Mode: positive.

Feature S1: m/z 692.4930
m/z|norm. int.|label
57.071|0.23|C4H9+
71.086|0.24|C5H11+
73.066|0.03|
85.102|0.28|C6H13+
87.045|0.21|C4H7O2+
89.060|1.00|C4H9O2+
91.055|0.04|C7H7+
93.071|0.04|C7H9+
119.086|0.03|C9H11+
121.065|0.21|C8H9O+
131.071|0.04|C6H11O3+
133.086|0.62|C6H13O3+
135.081|0.08|C9H11O+
147.081|0.12|C10H11O+
149.097|0.04|C10H13O+
163.111|0.03|
165.091|0.08|C10H13O2+
175.098|0.03|C8H15O4+
177.113|0.21|C8H17O4+
184.075|0.02|
191.106|0.02|
209.117|0.02|
221.138|0.08|
253.963|0.02|
261.222|0.21|
305.248|0.29|
306.252|0.02|
349.275|0.04|C22H37O3+
531.258|0.02|
535.311|0.03|
631.531|0.02|
675.469|0.27|
676.469|0.04|
692.496|0.38|C36H70NO11+ precursor
Assignment: Level 3: related to the [M+NH4]+ ion of Nonoxynol-9, CCCCCCCCCc1ccc(OCCOCCOCCOCCOCCOCCOCCOCCOCCO)cc1, with +C3H6O (+58.0419 Da). Ion C36H70NO11+, neutral C36H66O11. The link is tentative. tR 97 s.

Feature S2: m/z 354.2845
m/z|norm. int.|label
57.071|0.02|
59.050|0.23|C3H7O+
87.045|0.12|C4H7O2+
89.060|0.03|
101.097|0.03|
103.076|1.00|C5H11O2+
104.079|0.03|
119.071|0.04|
163.133|0.03|
175.133|0.05|C9H19O3+
Assignment: C17H40NO6+; most likely C17H36O6 as [M+NH4]+. No structure assigned. Likely class: Organooxygen compounds. (p = 0.95). tR 97 s.
Ranked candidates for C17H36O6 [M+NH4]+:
0.42 CCCCOCCOCCOCOCCOCCOCCCC
0.58 none of these

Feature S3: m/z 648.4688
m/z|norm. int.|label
57.071|0.18|C4H9+
71.086|0.21|C5H11+
85.102|0.24|C6H13+
87.045|0.17|C4H7O2+
89.060|1.00|
91.055|0.07|C7H7+
93.071|0.03|C7H9+
116.144|0.04|
119.049|0.03|C8H7O+
121.065|0.25|C8H9O+
131.071|0.07|C6H11O3+
133.086|0.47|
135.081|0.04|C9H11O+
147.081|0.13|C10H11O+
149.097|0.06|C10H13O+
163.112|0.06|C11H15O+
165.091|0.04|C10H13O2+
175.097|0.02|C8H15O4+
177.113|0.18|
209.118|0.03|C12H17O3+
221.140|0.03|
235.134|0.02|
261.222|0.20|C18H29O+
287.237|0.02|
305.248|0.24|
328.747|0.02|
349.273|0.09|
491.287|0.08|C24H43O10+
631.444|0.33|C34H63O10+ loss of NH3
632.450|0.08|
648.469|0.33|C34H66NO10+ precursor
Assignment: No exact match. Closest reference: Nonoxynol-9, CCCCCCCCCc1ccc(OCCOCCOCCOCCOCCOCCOCCOCCOCCO)cc1 ([M+NH4]+ 634.4525), shifted by +14.0157 (+CH2). Likely C34H62O10, observed as [M+NH4]+. Reads as one more CH2 (methylated form or homolog). The formula is firmer than the structure. tR 99 s.

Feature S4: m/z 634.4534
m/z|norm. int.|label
57.071|0.02|
60.082|0.08|
71.086|0.06|C5H11+
85.102|0.04|C6H13+
87.045|0.03|
89.060|0.18|C4H9O2+
102.128|1.00|
103.132|0.21|
104.107|0.03|
121.065|0.05|C8H9O+
133.086|0.11|C6H13O3+
147.081|0.02|
177.113|0.03|
247.206|0.04|
291.232|0.06|
617.429|0.06|C33H61O10+ loss of NH3
634.456|0.05|C33H64NO10+ precursor
Assignment: Ion formula C33H64NO10+; adduct and structure open. (p = 0.91). tR 99 s.

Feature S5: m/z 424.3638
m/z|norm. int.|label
88.113|0.22|
89.060|1.00|
90.064|0.02|
133.086|0.52|
151.097|0.04|C6H15O4+
177.112|0.07|
195.123|0.04|
239.149|0.95|
240.153|0.05|
Assignment: Ion formula C22H50NO6+; adduct and structure open. Likely class: Organooxygen compounds. (p = 0.98). tR 101 s.

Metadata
Species: Homo sapiens
Sample metadata: material: plasma; extract: chloroform/methanol (2:1); method: positive mode (ESI+)
Project: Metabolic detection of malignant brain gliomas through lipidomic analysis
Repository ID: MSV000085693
